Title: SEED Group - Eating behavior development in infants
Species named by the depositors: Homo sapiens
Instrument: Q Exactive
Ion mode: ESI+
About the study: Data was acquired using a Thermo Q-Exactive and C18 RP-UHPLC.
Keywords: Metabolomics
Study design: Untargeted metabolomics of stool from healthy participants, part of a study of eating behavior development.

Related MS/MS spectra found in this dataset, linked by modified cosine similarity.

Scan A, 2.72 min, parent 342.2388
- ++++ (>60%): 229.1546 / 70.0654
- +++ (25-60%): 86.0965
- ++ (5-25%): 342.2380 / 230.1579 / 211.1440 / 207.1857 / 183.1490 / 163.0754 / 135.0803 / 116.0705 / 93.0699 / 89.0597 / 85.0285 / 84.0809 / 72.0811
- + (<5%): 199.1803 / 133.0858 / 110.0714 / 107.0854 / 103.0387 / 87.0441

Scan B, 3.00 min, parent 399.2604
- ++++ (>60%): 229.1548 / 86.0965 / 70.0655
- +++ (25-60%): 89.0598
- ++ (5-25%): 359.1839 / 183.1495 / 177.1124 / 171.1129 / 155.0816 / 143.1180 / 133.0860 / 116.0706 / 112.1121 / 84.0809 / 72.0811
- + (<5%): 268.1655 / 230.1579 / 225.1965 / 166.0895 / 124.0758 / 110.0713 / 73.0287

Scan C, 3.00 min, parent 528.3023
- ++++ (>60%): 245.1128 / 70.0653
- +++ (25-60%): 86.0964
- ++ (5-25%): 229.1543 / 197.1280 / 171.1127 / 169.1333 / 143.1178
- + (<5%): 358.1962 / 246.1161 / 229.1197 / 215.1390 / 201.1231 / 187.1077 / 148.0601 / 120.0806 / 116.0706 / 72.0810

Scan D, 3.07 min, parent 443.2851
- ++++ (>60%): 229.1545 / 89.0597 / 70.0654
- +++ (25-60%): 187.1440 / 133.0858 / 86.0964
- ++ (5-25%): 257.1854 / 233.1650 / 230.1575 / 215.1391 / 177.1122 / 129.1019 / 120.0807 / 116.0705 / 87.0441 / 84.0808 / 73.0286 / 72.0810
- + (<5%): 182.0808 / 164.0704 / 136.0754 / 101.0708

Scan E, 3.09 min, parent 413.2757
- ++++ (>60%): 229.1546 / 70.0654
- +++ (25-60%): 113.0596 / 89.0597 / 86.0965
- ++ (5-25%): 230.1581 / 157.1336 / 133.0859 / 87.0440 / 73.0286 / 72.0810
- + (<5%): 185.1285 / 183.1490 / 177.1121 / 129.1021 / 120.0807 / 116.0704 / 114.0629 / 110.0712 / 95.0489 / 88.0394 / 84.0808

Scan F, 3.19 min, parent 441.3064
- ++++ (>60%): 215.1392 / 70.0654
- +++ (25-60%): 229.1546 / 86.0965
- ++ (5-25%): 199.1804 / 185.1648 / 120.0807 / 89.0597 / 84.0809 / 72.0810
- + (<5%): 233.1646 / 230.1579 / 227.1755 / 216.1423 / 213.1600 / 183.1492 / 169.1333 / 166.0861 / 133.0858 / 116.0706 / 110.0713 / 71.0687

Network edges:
B - A: 57.0216 (+C2H3NO)
E - A: 71.0369 (+C3H5NO)
D - B: 44.0247 (+C2H4O)
C - B: 129.0419 (+C5H7NO3)
D - F: 1.9786 (+O -CH2)

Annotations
A: Formula C17H31N3O4, ion [M+H]+. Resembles diprotin A (CCC(C)C(N)C(=O)N1CCCC1C(=O)NC(C(=O)O)C(C)CC) but not peak for peak; possibly an isomer.
B: Ion C19H35N4O5+, likely [M+H]+ of C19H34N4O5; structure open. Likely class: Polypeptides.
E: Ion C20H37N4O5+, likely [M+H]+ of C20H36N4O5; structure open. Likely class: Polypeptides.
D: Ion C21H39N4O6+, likely [M+H]+ of C21H38N4O6; structure open.
C: Ion C24H42N5O8+, likely [M+H]+ of C24H41N5O8; structure open. Likely class: Polypeptides.
F: Ion C22H41N4O5+, likely [M+H]+ of C22H40N4O5; structure open. Likely class: Polypeptides.
